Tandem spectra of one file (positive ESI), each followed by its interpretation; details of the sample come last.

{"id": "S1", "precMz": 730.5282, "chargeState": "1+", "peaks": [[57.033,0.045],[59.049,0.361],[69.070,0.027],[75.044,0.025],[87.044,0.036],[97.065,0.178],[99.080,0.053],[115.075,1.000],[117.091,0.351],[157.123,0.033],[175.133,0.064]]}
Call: Ion C36H76NO13+, likely [M+NH4]+ of C36H72O13; structure open. Likely class: Organooxygen compounds. (p = 0.90). Retention time: 1073 s.
Fragment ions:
57.033: C3H5O+
59.049: C3H7O+
97.065: C6H9O+
99.080: C6H11O+
115.075: C6H11O2+
117.091: C6H13O2+
175.133: C9H19O3+
Structure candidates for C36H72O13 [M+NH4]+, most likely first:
CC(O)COC(C)COC(C)COC(C)COC(C)COC(C)COC(C)COC(C)COC(C)COC(C)COC(C)COCC1CO1 (in silico), p=0.14
not listed, p=0.86

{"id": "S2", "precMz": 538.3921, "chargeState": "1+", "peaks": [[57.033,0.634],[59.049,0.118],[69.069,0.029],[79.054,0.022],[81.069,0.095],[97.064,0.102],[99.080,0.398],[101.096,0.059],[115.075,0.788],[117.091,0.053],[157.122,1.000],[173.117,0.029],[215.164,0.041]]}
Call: Ion C27H56NO9+, likely [M+NH4]+ of C27H52O9; structure open. Likely class: Organooxygen compounds. (p = 0.93). Retention time: 1079 s.
Fragment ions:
57.033: C3H5O+
59.049: C3H7O+
81.069: C6H9+
97.064: C6H9O+
99.080: C6H11O+
101.096: C6H13O+
115.075: C6H11O2+
117.091: C6H13O2+
157.122: C9H17O2+
215.164: C12H23O3+

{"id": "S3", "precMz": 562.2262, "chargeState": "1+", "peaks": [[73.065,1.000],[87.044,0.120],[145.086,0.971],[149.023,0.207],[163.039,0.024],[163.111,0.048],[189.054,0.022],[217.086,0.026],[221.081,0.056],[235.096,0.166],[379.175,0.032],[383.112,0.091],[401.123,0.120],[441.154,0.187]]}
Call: Ion C28H36NO11+, likely [M+NH4]+ of C28H32O11; structure open. (p = 0.99). Retention time: 1081 s.
Fragment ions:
73.065: C4H9O+
87.044: C4H7O2+
145.086: C7H13O3+
149.023: C8H5O3+
163.111: C11H15O+
221.081: C12H13O4+
235.096: C13H15O4+
383.112: C21H19O7+
401.123: C21H21O8+
441.154: C24H25O8+

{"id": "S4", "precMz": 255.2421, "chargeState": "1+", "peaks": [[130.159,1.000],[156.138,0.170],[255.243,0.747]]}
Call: Ion C15H31N2O+, likely [M+H]+ of C15H30N2O; structure open. Likely class: Organic carbonic acids and derivatives. (p = 0.99). Retention time: 1083 s.
Fragment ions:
130.159: C8H20N+
156.138: C9H18NO+ (loss of C6H13N)
255.243: precursor
Structure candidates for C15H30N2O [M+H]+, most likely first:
1,1-dibutyl-3-cyclohexylurea, CCCCN(CCCC)C(=O)NC1CCCCC1, p=0.32
3-cyclohexyl-1,1-bis(2-methylpropyl)urea, CC(C)CN(CC(C)C)C(=O)NC1CCCCC1, p=0.17
not listed, p=0.51

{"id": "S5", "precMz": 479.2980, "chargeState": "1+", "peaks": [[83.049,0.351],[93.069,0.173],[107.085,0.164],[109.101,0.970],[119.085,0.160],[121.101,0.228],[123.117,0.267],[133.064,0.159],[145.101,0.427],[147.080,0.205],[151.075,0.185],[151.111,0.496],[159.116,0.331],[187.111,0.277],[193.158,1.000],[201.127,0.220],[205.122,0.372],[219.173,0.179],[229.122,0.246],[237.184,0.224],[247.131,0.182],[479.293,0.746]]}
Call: Unknown. Retention time: 1085 s.

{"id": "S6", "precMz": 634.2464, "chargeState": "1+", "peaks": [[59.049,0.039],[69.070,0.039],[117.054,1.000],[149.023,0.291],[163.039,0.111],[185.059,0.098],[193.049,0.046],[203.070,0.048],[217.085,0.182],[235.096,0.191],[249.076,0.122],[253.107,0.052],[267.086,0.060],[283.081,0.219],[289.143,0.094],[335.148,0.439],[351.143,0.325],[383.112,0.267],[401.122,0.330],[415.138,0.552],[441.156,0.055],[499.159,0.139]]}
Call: Ion C31H40NO13+, likely [M+NH4]+ of C31H36O13; structure open. (p = 0.90). Retention time: 1086 s.
Fragment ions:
117.054: C5H9O3+
149.023: C8H5O3+
163.039: C9H7O3+
185.059: C12H9O2+
193.049: C10H9O4+
203.070: C12H11O3+
217.085: C13H13O3+
235.096: C13H15O4+
249.076: C13H13O5+
253.107: C13H17O5+
267.086: C13H15O6+
283.081: C13H15O7+
289.143: C17H21O4+
335.148: C18H23O6+
351.143: C18H23O7+
383.112: C21H19O7+
401.122: C21H21O8+
415.138: C22H23O8+
499.159: C26H27O10+

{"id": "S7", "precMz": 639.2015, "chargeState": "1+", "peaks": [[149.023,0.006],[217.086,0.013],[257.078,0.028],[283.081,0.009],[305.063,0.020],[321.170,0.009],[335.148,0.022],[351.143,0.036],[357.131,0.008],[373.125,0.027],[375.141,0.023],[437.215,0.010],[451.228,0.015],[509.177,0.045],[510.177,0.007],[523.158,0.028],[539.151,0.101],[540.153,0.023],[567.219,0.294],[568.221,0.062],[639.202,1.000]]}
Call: Ion C31H36NaO13+, likely [M+Na]+ of C31H36O13; structure open. (p = 0.95). Retention time: 1086 s.
Fragment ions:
217.086: C13H13O3+
257.078: C13H14NaO4+
305.063: C13H14NaO7+
335.148: C18H23O6+
351.143: C18H23O7+
373.125: C18H22NaO7+
375.141: C18H24NaO7+
509.177: C26H30NaO9+
523.158: C28H27O10+
539.151: C26H28NaO11+
567.219: C29H36NaO10+ (loss of C2O3)
639.202: precursor

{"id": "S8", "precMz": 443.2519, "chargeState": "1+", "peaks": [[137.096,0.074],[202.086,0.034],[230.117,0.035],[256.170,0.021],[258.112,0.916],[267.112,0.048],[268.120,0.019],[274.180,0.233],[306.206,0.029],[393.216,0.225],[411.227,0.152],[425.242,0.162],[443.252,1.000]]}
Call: Composition C25H35N2O5+; not identified further. (p = 1.00). Retention time: 1093 s.
Fragment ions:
137.096: C9H13O+
258.112: C15H16NO3+
267.112: C16H15N2O2+
274.180: C17H24NO2+
393.216: C24H29N2O3+ (loss of CH6O2)
411.227: C24H31N2O4+ (loss of CH4O)
425.242: C25H33N2O4+ (loss of H2O)
443.252: precursor

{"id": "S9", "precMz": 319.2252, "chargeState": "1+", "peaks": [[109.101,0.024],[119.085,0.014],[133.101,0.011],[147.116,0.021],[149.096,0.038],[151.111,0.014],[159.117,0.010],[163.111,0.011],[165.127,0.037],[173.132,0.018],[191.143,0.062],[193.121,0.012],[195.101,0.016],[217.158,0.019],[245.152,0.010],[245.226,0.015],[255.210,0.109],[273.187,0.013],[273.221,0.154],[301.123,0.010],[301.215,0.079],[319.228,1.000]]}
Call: Level 3: C20H30O3 | [M+H]+ | Steviol or isomer | C=C1CC23CCC4C(C)(C(=O)O)CCCC4(C)C2CCC1(O)C3. Class: Lipids and lipid-like molecules / Prenol lipids. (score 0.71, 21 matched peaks). Retention time: 1094 s.
Fragment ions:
109.101: C8H13+
119.085: C9H11+
133.101: C10H13+
147.116: C11H15+
159.117: C12H15+
163.111: C11H15O+
165.127: C11H17O+
173.132: C13H17+
191.143: C13H19O+
193.121: C12H17O2+
255.210: C19H27+ (loss of CH2O2 + H2O)
273.221: C19H29O+ (loss of CH2O2)
301.215: C20H29O2+ (loss of H2O)
319.228: precursor

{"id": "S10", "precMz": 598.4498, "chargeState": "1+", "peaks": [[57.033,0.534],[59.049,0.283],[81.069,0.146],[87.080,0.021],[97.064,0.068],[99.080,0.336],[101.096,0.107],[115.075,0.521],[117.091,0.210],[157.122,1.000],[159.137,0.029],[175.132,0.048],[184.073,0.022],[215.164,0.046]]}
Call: Ion C30H64NO10+, likely [M+NH4]+ of C30H60O10; structure open. Likely class: Organooxygen compounds. (p = 0.94). Retention time: 1095 s.
Fragment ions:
57.033: C3H5O+
59.049: C3H7O+
81.069: C6H9+
97.064: C6H9O+
99.080: C6H11O+
101.096: C6H13O+
115.075: C6H11O2+
117.091: C6H13O2+
157.122: C9H17O2+
175.132: C9H19O3+
215.164: C12H23O3+
Structure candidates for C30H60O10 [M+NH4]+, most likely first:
C=CCOCC(C)OCC(C)OCC(C)OCC(C)OCC(C)OCC(C)OCC(C)OCC(C)OCC(C)O (in silico), p=0.18
C=CCOC(C)COC(C)COC(C)COC(C)COC(C)COC(C)COC(C)COC(C)COC(C)CO (in silico), p=0.05
not listed, p=0.77

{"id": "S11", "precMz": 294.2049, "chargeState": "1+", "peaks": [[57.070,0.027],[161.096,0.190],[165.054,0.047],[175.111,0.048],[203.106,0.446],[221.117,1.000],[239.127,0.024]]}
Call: Composition C17H28NO3+; not identified further. Likely class: Benzene and substituted derivatives. (p = 1.00). Retention time: 1095 s.
Fragment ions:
161.096: C11H13O+
165.054: C9H9O3+
175.111: C12H15O+
221.117: C13H17O3+ (loss of C4H11N)

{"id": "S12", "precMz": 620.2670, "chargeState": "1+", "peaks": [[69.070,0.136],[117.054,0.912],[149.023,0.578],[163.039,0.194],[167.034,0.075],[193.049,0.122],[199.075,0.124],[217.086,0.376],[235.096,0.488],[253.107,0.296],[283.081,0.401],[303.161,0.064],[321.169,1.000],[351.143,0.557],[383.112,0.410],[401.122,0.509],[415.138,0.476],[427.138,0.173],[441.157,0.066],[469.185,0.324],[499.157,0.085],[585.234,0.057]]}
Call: Ion C31H42NO12+, likely [M+NH4]+ of C31H38O12; structure open. (p = 0.96). Retention time: 1101 s.
Fragment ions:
69.070: C5H9+
117.054: C5H9O3+
149.023: C8H5O3+
163.039: C9H7O3+
167.034: C8H7O4+
193.049: C10H9O4+
199.075: C13H11O2+
217.086: C13H13O3+
235.096: C13H15O4+
253.107: C13H17O5+
283.081: C13H15O7+
321.169: C18H25O5+
351.143: C18H23O7+
383.112: C21H19O7+
401.122: C21H21O8+
415.138: C22H23O8+
427.138: C23H23O8+
469.185: C26H29O8+

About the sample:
Source given for the study: environmental samples
Mass spectrometer: LTQ Orbitrap Elite
Material: bulk seawater dissolved organic matter
Extract: solid phase extraction, PPL 200 mg
Data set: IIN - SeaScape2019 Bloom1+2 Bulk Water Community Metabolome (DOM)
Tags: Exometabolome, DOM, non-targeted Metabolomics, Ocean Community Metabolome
